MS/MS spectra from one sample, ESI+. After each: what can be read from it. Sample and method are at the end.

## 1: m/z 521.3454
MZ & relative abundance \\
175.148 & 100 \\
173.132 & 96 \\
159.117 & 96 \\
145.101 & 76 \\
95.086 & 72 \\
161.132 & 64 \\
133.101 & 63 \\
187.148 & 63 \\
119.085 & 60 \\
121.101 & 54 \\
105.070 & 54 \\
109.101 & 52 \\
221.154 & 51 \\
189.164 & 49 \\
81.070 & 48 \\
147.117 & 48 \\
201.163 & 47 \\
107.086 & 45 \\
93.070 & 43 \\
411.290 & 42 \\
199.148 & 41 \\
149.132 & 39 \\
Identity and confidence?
Likely formula C30H48O7 ([M+H]+, ion C30H49O7+). Estimated probability 0.98. Observed at 263 s.

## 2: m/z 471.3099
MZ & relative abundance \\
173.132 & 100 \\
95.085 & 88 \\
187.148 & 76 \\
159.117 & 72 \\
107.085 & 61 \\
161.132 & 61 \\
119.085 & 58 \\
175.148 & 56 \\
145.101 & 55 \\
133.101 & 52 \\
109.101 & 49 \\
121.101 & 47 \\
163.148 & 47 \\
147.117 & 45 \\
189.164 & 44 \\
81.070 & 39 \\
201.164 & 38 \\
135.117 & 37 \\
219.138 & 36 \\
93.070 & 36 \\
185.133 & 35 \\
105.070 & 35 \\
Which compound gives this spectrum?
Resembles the [M+H-H2O]+ spectrum of Arjungenin (CC1(C)CCC2(C(=O)O)CCC3(C)C(=CCC4C5(C)CC(O)C(O)C(C)(CO)C5CCC43C)C2C1O, m/z 487.3418); the precursor differs by -CH4. That gives C29H43O5+. The scaffold is a hypothesis. Observed at 279 s.

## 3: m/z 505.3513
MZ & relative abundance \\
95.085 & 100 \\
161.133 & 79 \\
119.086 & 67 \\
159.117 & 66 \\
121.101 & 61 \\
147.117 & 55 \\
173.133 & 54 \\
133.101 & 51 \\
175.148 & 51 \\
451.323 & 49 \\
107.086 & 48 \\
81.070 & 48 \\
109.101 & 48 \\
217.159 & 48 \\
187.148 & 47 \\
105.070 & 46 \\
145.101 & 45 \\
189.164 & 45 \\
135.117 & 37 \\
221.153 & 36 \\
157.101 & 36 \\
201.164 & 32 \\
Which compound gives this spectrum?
Peaks explained: 161.133 C12H17+, 159.117 C12H15+, 119.086 C9H11+, 95.085 C7H11+. Likely formula C30H48O6 ([M+H]+, ion C30H49O6+). Class: Prenol lipids. Estimated probability 0.97. Observed at 286 s.
Chance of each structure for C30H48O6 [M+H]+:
- Myrianthic acid, CC1CCC2(C(=O)O)CCC3(C)C(=CCC4C5(C)CC(O)C(O)C(C)(CO)C5CCC43C)C2C1(C)O 0.11
- 1,2,3,19-Tetrahydroxyurs-12-en-28-oic acid, CC1CCC2(C(=O)O)CCC3(C)C(=CCC4C5(C)C(O)C(O)C(O)C(C)(C)C5CCC43C)C2C1(C)O 0.03
- not listed 0.86

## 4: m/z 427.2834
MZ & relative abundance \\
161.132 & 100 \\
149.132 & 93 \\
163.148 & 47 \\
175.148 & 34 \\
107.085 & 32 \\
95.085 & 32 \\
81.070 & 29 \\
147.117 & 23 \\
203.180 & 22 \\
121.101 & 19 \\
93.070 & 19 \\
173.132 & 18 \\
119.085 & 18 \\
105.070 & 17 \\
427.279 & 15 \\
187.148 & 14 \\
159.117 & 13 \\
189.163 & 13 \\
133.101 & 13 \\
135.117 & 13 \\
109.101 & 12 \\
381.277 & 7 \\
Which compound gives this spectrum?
Assigned ions: 163.148 C12H19+, 161.132 C12H17+, 149.132 C11H17+. Ion formula C27H39O4+; adduct and structure open. Estimated probability 0.99. Observed at 288 s.

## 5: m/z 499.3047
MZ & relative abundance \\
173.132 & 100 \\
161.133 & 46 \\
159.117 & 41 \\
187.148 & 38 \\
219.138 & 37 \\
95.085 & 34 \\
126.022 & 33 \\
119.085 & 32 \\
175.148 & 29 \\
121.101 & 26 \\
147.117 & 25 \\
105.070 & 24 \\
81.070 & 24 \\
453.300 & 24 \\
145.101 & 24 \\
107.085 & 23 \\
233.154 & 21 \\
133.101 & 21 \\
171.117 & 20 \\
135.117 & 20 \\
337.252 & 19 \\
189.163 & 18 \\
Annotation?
Main product ions: 219.138 C14H19O2+, 187.148 C14H19+, 173.132 C13H17+, 161.133 C12H17+, 159.117 C12H15+, 95.085 C7H11+. Ion formula C30H43O6+; adduct and structure open. Estimated probability 1.00. Observed at 291 s.

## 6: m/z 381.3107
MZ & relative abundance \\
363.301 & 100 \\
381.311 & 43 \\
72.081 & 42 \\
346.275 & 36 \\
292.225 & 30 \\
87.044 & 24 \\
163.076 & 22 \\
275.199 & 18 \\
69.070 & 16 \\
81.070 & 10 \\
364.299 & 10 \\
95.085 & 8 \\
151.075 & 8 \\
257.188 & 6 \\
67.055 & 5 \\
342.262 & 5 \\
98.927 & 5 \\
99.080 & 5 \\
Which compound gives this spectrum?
Assigned ions: 363.301 C22H39N2O2+, 346.275 C22H36NO2+, 87.044 C4H7O2+, 72.081 C4H10N+. Likely formula C22H40N2O3 ([M+H]+, ion C22H41N2O3+). Estimated probability 0.92. Observed at 293 s.

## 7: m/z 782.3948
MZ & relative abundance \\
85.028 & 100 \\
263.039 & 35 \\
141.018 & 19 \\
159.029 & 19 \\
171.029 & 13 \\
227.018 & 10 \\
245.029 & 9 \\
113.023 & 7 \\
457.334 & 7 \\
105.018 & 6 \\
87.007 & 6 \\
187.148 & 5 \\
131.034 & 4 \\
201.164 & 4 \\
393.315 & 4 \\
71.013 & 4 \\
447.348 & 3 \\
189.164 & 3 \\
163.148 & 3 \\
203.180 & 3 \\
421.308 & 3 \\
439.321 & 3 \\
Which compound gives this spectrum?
Likely formula C39H56O15 ([M+NH4]+, ion C39H60NO15+). Estimated probability 0.92. Observed at 309 s.

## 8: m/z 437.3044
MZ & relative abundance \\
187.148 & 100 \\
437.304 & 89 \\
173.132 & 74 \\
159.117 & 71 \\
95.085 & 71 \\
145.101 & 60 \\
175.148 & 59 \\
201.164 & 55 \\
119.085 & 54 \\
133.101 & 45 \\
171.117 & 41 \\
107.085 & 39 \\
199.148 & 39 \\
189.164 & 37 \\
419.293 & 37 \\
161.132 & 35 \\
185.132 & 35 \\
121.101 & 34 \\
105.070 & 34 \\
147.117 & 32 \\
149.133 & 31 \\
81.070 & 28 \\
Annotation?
Ion formula C29H41O3+; adduct and structure open. Estimated probability 1.00. Observed at 325 s.

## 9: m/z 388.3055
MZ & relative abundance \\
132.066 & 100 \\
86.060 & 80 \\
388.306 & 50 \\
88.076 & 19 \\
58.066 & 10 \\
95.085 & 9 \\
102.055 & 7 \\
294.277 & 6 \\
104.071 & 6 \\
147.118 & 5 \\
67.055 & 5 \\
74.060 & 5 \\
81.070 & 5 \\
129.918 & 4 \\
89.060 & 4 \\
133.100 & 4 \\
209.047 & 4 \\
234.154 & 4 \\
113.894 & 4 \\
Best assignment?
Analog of aminoadipic acid-C16:0 (CCCCCCCCCCCCCCCC(=O)NC(CCCC(=O)O)C(=O)O); mass difference -12.0000, -C. That gives C21H41NO5 ([M+H]+). The formula is firmer than the structure. Observed at 335 s.

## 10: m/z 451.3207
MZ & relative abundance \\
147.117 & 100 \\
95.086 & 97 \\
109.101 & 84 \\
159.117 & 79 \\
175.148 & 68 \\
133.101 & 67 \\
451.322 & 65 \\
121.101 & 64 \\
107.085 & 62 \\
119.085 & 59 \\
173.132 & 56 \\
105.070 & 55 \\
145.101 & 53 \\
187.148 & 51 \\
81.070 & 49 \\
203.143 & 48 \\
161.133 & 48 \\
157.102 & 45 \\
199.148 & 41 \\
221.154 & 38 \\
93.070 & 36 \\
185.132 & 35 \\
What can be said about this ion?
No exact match. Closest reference: a known compound, CC(=CCCC(C)C1CCC2(C)C3=CCC4C(C)(C)C(=O)CCC4(C)C3CCC12C)C(=O)O ([M+H-H2O]+ 437.3414), shifted by +13.9793 (+O -H2). Ion formula C30H43O3+. Most simply CH2 oxidized to a carbonyl, position undetermined. The link is tentative. Observed at 358 s.

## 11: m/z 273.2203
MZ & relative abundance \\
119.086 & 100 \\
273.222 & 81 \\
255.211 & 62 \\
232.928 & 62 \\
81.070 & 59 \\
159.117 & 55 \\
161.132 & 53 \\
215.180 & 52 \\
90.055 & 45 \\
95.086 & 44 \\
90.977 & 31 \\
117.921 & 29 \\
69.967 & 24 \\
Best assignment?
Assigned ions: 255.211 C19H27+, 119.086 C9H11+. Ion formula C19H29O+; adduct and structure open. Estimated probability 0.98. Observed at 363 s.

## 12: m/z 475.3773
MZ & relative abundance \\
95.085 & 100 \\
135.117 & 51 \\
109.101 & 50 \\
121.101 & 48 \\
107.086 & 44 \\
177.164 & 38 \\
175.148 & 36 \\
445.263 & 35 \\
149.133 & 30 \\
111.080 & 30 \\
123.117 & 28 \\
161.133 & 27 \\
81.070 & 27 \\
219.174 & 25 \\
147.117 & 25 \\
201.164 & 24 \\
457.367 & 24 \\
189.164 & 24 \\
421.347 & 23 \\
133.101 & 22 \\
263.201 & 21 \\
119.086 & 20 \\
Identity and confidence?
Ion formula C30H51O4+; adduct and structure open. Class: Prenol lipids. Estimated probability 1.00. Observed at 376 s.

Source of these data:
Organism: Mus musculus
Acquired on: Q Exactive
Preparation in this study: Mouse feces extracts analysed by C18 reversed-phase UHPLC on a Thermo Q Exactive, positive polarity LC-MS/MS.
Medium: normal chow diet
Genotype: wild type
Material: feces
Title: SEED - Fpr1
MassIVE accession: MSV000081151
